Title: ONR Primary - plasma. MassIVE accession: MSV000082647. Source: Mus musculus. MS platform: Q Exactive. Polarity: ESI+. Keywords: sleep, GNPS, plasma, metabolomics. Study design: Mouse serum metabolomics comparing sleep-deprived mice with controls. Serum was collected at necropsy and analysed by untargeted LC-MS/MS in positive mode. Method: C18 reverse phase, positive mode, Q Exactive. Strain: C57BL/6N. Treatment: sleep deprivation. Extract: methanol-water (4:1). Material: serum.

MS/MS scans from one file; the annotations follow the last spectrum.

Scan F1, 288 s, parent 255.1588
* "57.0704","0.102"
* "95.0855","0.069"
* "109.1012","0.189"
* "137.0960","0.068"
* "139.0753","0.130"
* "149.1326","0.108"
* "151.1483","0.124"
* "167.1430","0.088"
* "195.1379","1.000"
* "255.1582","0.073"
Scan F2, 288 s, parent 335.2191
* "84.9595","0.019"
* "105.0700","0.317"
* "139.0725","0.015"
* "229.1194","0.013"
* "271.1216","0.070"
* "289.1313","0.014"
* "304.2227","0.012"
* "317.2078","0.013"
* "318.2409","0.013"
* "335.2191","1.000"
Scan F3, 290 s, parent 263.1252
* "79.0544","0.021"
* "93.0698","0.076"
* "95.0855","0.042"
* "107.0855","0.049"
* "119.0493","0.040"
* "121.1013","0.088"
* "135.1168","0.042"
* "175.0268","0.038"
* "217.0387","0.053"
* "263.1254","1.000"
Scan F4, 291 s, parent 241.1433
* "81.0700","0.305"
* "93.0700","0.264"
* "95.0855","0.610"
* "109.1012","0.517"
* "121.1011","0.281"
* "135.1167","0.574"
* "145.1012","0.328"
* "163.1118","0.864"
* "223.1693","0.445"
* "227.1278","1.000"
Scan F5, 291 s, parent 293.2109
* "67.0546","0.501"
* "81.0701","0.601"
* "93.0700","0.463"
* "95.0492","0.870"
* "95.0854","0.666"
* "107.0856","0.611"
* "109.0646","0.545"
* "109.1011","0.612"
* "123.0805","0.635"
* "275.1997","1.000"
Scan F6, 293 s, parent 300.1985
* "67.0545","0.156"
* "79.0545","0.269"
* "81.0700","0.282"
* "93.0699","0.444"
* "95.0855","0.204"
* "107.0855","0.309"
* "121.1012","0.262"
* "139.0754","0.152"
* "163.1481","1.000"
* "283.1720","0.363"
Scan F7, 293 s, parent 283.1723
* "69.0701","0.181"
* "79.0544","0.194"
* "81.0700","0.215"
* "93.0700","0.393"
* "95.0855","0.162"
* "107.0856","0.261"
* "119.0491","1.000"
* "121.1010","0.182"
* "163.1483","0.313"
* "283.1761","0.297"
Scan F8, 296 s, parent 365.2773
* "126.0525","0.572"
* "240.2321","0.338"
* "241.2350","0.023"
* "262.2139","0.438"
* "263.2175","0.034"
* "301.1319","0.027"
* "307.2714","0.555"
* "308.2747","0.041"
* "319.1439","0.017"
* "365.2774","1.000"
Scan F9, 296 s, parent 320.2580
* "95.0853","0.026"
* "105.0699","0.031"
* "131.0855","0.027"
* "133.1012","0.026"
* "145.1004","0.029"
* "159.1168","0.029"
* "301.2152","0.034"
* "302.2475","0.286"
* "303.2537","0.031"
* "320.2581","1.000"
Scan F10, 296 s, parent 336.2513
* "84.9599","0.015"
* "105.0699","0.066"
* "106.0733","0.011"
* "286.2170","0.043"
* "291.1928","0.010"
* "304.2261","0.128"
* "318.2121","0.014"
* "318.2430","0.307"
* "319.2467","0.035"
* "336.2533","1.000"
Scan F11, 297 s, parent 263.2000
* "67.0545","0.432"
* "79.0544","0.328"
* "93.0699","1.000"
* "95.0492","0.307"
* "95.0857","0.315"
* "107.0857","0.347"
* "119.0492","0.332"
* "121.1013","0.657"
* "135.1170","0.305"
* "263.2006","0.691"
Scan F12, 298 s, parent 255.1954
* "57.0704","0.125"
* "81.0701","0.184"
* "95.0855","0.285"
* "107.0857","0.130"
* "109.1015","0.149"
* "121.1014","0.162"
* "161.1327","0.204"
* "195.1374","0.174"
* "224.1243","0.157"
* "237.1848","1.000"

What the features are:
F1 (255.1588): Ion formula C14H23O4+; adduct and structure open. Confidence 0.99.
Peaks: 57.0704: C4H9+; 95.0855: C7H11+; 109.1012: C8H13+; 137.0960: C9H13O+; 139.0753: C8H11O2+; 149.1326: C11H17+; 151.1483: C11H19+; 167.1430: C11H19O+ (loss of C3H4O3); 195.1379: C12H19O2+ (loss of C2H4O2); 255.1582: precursor
F2 (335.2191): C18H32NaO4+; most likely C18H32O4 as [M+Na]+. No structure assigned. Confidence 0.93.
Peaks: 105.0700: C8H9+; 139.0725: C6H12NaO2+; 335.2191: precursor
F3 (263.1252): Ion formula C13H20NaO4+; adduct and structure open. This ion alone may not settle the call.
Peaks: 79.0544: C6H7+; 93.0698: C7H9+; 95.0855: C7H11+; 107.0855: C8H11+; 119.0493: C8H7O+; 121.1013: C9H13+; 135.1168: C10H15+; 263.1254: precursor
F4 (241.1433): C13H21O4+; most likely C13H20O4 as [M+H]+. No structure assigned. Confidence 0.95.
Peaks: 81.0700: C6H9+; 93.0700: C7H9+; 95.0855: C7H11+; 109.1012: C8H13+; 121.1011: C9H13+; 135.1167: C10H15+; 145.1012: C11H13+ (loss of C2H8O4); 163.1118: C11H15O+ (loss of C2H6O3); 227.1278: C12H19O4+ (loss of CH2)
F5 (293.2109): Ion formula C18H29O3+; adduct and structure open.
Peaks: 67.0546: C5H7+; 81.0701: C6H9+; 93.0700: C7H9+; 95.0492: C6H7O+; 95.0854: C7H11+; 107.0856: C8H11+; 109.0646: C7H9O+; 109.1011: C8H13+; 123.0805: C8H11O+; 275.1997: C18H27O2+ (loss of H2O)
F6 (300.1985): Ion formula C16H30NO2S+; adduct and structure open. Confidence 0.93.
Peaks: 67.0545: C5H7+; 79.0545: C6H7+; 81.0700: C6H9+; 93.0699: C7H9+; 95.0855: C7H11+; 107.0855: C8H11+; 121.1012: C9H13+; 139.0754: C8H11O2+; 163.1481: C12H19+; 283.1720: C16H27O2S+ (loss of NH3)
F7 (283.1723): Ion formula C16H27O2S+; adduct and structure open. This ion alone may not settle the call.
Peaks: 69.0701: C5H9+; 79.0544: C6H7+; 81.0700: C6H9+; 93.0700: C7H9+; 95.0855: C7H11+; 107.0856: C8H11+; 119.0491: C8H7O+; 121.1010: C9H13+; 163.1483: C12H19+
F8 (365.2773): Lauramidopropyl betaine, CCCCCCCCCCCC(=O)NCCC[N+](C)(C)CC(=O)[O-] or a close isomer (C19H38N2O3, [M+Na]+).
Ranked candidates for C19H38N2O3 [M+Na]+: Lauramidopropyl betaine, CCCCCCCCCCCC(=O)NCCC[N+](C)(C)CC(=O)[O-], p=0.94; other, p=0.06
Peaks: 126.0525: C4H9NNaO2+; 240.2321: C15H30NO+; 262.2139: C15H29NNaO+; 307.2714: C17H36N2NaO+ (loss of C2H2O2); 365.2774: precursor
F9 (320.2580): Ion formula C20H34NO2+; adduct and structure open.
Peaks: 95.0853: C7H11+; 105.0699: C8H9+; 131.0855: C10H11+; 133.1012: C10H13+; 145.1004: C11H13+; 159.1168: C12H15+; 302.2475: C20H32NO+ (loss of H2O); 320.2581: precursor
F10 (336.2513): C20H34NO3+; most likely C20H33NO3 as [M+H]+. No structure assigned.
Peaks: 105.0699: C8H9+; 286.2170: C19H28NO+ (loss of CH6O2); 304.2261: C19H30NO2+ (loss of CH4O); 318.2430: C20H32NO2+ (loss of H2O); 336.2533: precursor
F11 (263.2000): Ion formula C17H27O2+; adduct and structure open. Confidence 1.00.
Peaks: 67.0545: C5H7+; 79.0544: C6H7+; 93.0699: C7H9+; 95.0492: C6H7O+; 95.0857: C7H11+; 107.0857: C8H11+; 119.0492: C8H7O+; 121.1013: C9H13+; 135.1170: C10H15+; 263.2006: precursor
F12 (255.1954): Ion formula C15H27O3+; adduct and structure open.
Peaks: 57.0704: C4H9+; 81.0701: C6H9+; 95.0855: C7H11+; 107.0857: C8H11+; 109.1015: C8H13+; 121.1014: C9H13+; 161.1327: C12H17+ (loss of C3H10O3); 195.1374: C12H19O2+ (loss of C3H8O); 237.1848: C15H25O2+ (loss of H2O)
